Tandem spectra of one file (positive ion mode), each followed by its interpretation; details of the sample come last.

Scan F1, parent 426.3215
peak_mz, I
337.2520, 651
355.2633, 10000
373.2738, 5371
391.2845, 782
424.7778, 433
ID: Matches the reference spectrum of cholic acid. Formula C24H40O5, ion [M+NH4]+, structure C1C(O)C2C(CC(O)C3(C)C(C(C)CCC(=O)O)CCC23)C2(C)CCC(O)CC12. Eluted at 0.5 min.
Fragment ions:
- 337.2520: C24H33O+ (loss of H11NO4)
- 355.2633: C24H35O2+ (loss of H9NO3)
- 373.2738: C24H37O3+ (loss of 2 H2O + NH3)
- 391.2845: C24H39O4+ (loss of H2O + NH3)

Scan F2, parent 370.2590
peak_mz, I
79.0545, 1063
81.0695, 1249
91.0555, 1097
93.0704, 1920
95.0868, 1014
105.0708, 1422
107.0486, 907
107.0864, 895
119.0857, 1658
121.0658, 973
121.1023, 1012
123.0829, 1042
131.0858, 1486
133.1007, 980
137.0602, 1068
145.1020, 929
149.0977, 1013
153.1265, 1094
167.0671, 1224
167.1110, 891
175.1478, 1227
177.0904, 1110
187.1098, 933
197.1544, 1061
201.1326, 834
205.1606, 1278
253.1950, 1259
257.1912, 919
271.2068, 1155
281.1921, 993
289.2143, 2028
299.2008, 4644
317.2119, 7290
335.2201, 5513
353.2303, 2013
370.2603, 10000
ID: Likely formula C20H32O5 ([M+NH4]+, ion C20H36NO5+). Confidence 0.91. Eluted at 0.5 min.
Fragment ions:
- 79.0545: C6H7+
- 81.0695: C6H9+
- 91.0555: C7H7+
- 93.0704: C7H9+
- 95.0868: C7H11+
- 105.0708: C8H9+
- 107.0486: C7H7O+
- 107.0864: C8H11+
- 119.0857: C9H11+
- 121.0658: C8H9O+
- 121.1023: C9H13+
- 131.0858: C10H11+
- 133.1007: C10H13+
- 137.0602: C8H9O2+
- 145.1020: C11H13+
- 175.1478: C13H19+
- 177.0904: C11H13O2+
- 197.1544: C12H21O2+
- 205.1606: C14H21O+
- 253.1950: C19H25+
- 257.1912: C18H25O+
- 271.2068: C19H27O+ (loss of CH9NO4)
- 281.1921: C20H25O+ (loss of H11NO4)
- 299.2008: C20H27O2+ (loss of H9NO3)
- 317.2119: C20H29O3+ (loss of 2 H2O + NH3)
- 370.2603: C20H36NO5+ (precursor)
Candidates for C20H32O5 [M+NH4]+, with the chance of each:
- 47% Thromboxane A2, CCCCCC(O)C=CC1OC2CC(O2)C1CC=CCCCC(=O)O
- 6% levuglandin E2, CCCCCC(O)C=CC(C=O)C(CC=CCCCC(=O)O)C(C)=O
- 5% CCCCCC=CCC(O)C=CC1C(=O)CC(O)C1CCCC(=O)O
- 42% something else

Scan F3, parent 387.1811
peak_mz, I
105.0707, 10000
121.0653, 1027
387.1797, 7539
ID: Likely formula C22H26O6 ([M+H]+, ion C22H27O6+). Confidence 0.91. Eluted at 0.5 min.
Fragment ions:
- 105.0707: C8H9+
- 121.0653: C8H9O+
- 387.1797: C22H27O6+ (precursor)
Candidates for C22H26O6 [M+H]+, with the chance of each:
- 51% Cc1ccc(C2OC3COC(c4ccc(C)cc4)OC3C(C(O)CO)O2)cc1
- 5% Cc1ccc(C2OCC(C3OC(c4ccc(C)cc4)OC3C(O)CO)O2)cc1
- 4% Cc1ccc(C2OCC(C(O)C(O)C3COC(c4ccc(C)cc4)O3)O2)cc1
- 40% something else

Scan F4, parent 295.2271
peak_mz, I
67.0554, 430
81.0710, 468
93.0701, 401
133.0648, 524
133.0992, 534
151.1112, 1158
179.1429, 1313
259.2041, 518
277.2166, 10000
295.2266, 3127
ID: Likely formula C18H30O3 ([M+H]+, ion C18H31O3+). Confidence 0.87. Eluted at 0.8 min.
Fragment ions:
- 67.0554: C5H7+
- 81.0710: C6H9+
- 93.0701: C7H9+
- 133.0648: C9H9O+
- 151.1112: C10H15O+
- 179.1429: C12H19O+
- 277.2166: C18H29O2+ (loss of H2O)
- 295.2266: C18H31O3+ (precursor)

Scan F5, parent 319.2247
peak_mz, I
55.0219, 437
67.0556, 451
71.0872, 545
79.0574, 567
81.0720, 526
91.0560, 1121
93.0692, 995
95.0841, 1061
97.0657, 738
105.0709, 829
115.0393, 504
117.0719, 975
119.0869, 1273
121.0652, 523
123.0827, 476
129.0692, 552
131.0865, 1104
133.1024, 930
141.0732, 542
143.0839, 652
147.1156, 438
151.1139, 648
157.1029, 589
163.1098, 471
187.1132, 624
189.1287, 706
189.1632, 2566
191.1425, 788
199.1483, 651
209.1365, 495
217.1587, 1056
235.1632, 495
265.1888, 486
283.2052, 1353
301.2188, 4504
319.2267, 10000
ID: The ion is C20H31O3+. Confidence 1.00. Eluted at 0.8 min.
Fragment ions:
- 93.0692: C7H9+
- 97.0657: C6H9O+
- 105.0709: C8H9+
- 115.0393: C5H7O3+
- 119.0869: C9H11+
- 121.0652: C8H9O+
- 129.0692: C10H9+
- 131.0865: C10H11+
- 133.1024: C10H13+
- 187.1132: C13H15O+
- 189.1287: C13H17O+
- 189.1632: C14H21+
- 191.1425: C13H19O+
- 199.1483: C15H19+
- 217.1587: C15H21O+
- 283.2052: C20H27O+ (loss of 2 H2O)
- 301.2188: C20H29O2+ (loss of H2O)
- 319.2267: C20H31O3+ (precursor)

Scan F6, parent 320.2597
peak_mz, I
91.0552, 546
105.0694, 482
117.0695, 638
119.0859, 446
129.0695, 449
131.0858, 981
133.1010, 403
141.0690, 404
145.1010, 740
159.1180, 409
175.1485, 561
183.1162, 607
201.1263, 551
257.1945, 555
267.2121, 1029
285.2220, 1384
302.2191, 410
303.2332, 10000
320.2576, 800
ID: The ion is C20H34NO2+. Confidence 1.00. Eluted at 0.8 min.
Fragment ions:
- 91.0552: C7H7+
- 105.0694: C8H9+
- 117.0695: C9H9+
- 119.0859: C9H11+
- 129.0695: C10H9+
- 131.0858: C10H11+
- 133.1010: C10H13+
- 145.1010: C11H13+
- 159.1180: C12H15+
- 175.1485: C13H19+
- 267.2121: C20H27+ (loss of 2 H2O + NH3)
- 285.2220: C20H29O+ (loss of H2O + NH3)
- 303.2332: C20H31O2+ (loss of NH3)
- 320.2576: C20H34NO2+ (precursor)

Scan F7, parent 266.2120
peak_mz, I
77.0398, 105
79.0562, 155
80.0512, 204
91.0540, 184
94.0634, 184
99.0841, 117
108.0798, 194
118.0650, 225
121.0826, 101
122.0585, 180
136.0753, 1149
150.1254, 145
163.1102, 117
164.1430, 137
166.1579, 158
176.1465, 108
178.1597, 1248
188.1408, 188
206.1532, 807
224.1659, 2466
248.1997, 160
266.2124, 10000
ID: The ion is C16H28NO2+. Confidence 0.94. Eluted at 0.9 min.
Fragment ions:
- 77.0398: C6H5+
- 91.0540: C7H7+
- 118.0650: C8H8N+
- 136.0753: C8H10NO+
- 164.1430: C11H18N+
- 178.1597: C12H20N+ (loss of C4H8O2)
- 206.1532: C13H20NO+ (loss of C3H8O)
- 224.1659: C13H22NO2+ (loss of C3H6)
- 266.2124: C16H28NO2+ (precursor)

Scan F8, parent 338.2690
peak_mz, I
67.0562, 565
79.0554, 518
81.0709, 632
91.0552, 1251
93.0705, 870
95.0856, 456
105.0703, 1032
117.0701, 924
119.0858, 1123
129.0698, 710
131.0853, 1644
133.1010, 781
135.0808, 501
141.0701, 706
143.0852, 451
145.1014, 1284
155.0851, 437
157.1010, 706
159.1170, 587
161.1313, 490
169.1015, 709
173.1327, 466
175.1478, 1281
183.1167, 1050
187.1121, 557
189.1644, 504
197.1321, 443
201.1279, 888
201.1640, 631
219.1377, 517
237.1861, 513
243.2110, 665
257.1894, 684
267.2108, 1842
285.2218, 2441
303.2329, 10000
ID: The ion is C20H36NO3+. Confidence 0.94. Eluted at 0.9 min.
Fragment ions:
- 79.0554: C6H7+
- 81.0709: C6H9+
- 91.0552: C7H7+
- 93.0705: C7H9+
- 95.0856: C7H11+
- 105.0703: C8H9+
- 117.0701: C9H9+
- 119.0858: C9H11+
- 129.0698: C10H9+
- 131.0853: C10H11+
- 133.1010: C10H13+
- 135.0808: C9H11O+
- 141.0701: C11H9+
- 143.0852: C11H11+
- 145.1014: C11H13+
- 155.0851: C12H11+
- 157.1010: C12H13+
- 159.1170: C12H15+
- 169.1015: C13H13+
- 173.1327: C13H17+
- 175.1478: C13H19+
- 183.1167: C14H15+
- 189.1644: C14H21+
- 237.1861: C15H25O2+
- 243.2110: C18H27+ (loss of C2H9NO3)
- 257.1894: C18H25O+ (loss of C2H11NO2)
- 267.2108: C20H27+ (loss of H9NO3)
- 285.2218: C20H29O+ (loss of 2 H2O + NH3)
- 303.2329: C20H31O2+ (loss of H2O + NH3)

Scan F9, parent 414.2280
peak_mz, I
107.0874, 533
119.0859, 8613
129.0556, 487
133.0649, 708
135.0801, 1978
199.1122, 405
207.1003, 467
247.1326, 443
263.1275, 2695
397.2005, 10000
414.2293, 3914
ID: The ion is C24H32NO5+. Confidence 0.99. Eluted at 0.9 min.
Fragment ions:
- 119.0859: C9H11+
- 129.0556: C6H9O3+
- 133.0649: C9H9O+
- 135.0801: C9H11O+
- 199.1122: C14H15O+
- 247.1326: C15H19O3+
- 263.1275: C15H19O4+
- 397.2005: C24H29O5+ (loss of NH3)
- 414.2293: C24H32NO5+ (precursor)

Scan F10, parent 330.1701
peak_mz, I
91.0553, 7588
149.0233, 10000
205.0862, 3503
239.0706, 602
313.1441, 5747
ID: Benzyl butyl phthalate, CCCCOC(=O)c1ccccc1C(=O)OCc1ccccc1 or a close isomer (C19H20O4, [M+NH4]+). Confidence 0.99. Eluted at 1.0 min.
Fragment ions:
- 91.0553: C7H7+
- 149.0233: C8H5O3+
- 205.0862: C12H13O3+
- 313.1441: C19H21O4+ (loss of NH3)
Candidates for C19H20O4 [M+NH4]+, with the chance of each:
- 99% Benzyl butyl phthalate, CCCCOC(=O)c1ccccc1C(=O)OCc1ccccc1
- 1% something else

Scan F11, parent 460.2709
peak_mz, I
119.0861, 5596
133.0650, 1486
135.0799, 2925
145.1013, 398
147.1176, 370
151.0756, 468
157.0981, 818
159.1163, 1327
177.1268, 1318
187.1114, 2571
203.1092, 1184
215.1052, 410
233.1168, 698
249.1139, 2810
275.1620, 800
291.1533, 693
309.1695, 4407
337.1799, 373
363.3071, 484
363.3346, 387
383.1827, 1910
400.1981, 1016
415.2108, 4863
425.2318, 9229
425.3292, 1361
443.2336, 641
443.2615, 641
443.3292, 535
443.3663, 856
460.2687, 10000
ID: Likely formula C26H34O6 ([M+NH4]+, ion C26H38NO6+). Confidence 0.92. Eluted at 1.0 min.
Fragment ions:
- 119.0861: C9H11+
- 133.0650: C9H9O+
- 135.0799: C9H11O+
- 145.1013: C11H13+
- 147.1176: C11H15+
- 151.0756: C9H11O2+
- 159.1163: C12H15+
- 177.1268: C12H17O+
- 187.1114: C13H15O+
- 233.1168: C14H17O3+
- 249.1139: C14H17O4+
- 309.1695: C17H25O5+
- 415.2108: C24H31O6+ (loss of C2H7N)
- 425.2318: C26H33O5+ (loss of H2O + NH3)
- 460.2687: C26H38NO6+ (precursor)

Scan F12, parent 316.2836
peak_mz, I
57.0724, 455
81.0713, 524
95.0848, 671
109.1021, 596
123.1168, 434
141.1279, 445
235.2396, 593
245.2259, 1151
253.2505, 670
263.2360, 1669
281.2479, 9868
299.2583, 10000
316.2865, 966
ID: Likely formula C18H34O3 ([M+NH4]+, ion C18H38NO3+). Confidence 0.98. Eluted at 1.1 min.
Fragment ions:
- 95.0848: C7H11+
- 109.1021: C8H13+
- 123.1168: C9H15+
- 141.1279: C9H17O+
- 245.2259: C18H29+ (loss of H9NO3)
- 263.2360: C18H31O+ (loss of 2 H2O + NH3)
- 281.2479: C18H33O2+ (loss of H2O + NH3)
- 299.2583: C18H35O3+ (loss of NH3)
- 316.2865: C18H38NO3+ (precursor)
Candidates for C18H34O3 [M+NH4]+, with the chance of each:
- 19% 10-Oxooctadecanoic acid, CCCCCCCCC(=O)CCCCCCCCC(=O)O
- 13% FA 18:1+1O, CCCCCCCCC1OC1CCCCCCCC(=O)O
- 10% 9-Oxooctadecanoic acid, CCCCCCCCCC(=O)CCCCCCCC(=O)O
- 3% 8-oxo-octadecanoic acid, CCCCCCCCCCC(=O)CCCCCCC(=O)O
- 3% 12-Oxooctadecanoic acid, CCCCCCC(=O)CCCCCCCCCCC(=O)O
- 52% something else

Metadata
Organism: Rattus norvegicus
Study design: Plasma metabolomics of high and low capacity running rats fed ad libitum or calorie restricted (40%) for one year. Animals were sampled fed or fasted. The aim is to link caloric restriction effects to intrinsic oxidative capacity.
Method: reversed phase LC-QTOF
Treatment: ad libitum feeding
Material: plasma
Time: 52 weeks of diet
Genotype: high capacity runner
Feeding state: Fast
Dataset: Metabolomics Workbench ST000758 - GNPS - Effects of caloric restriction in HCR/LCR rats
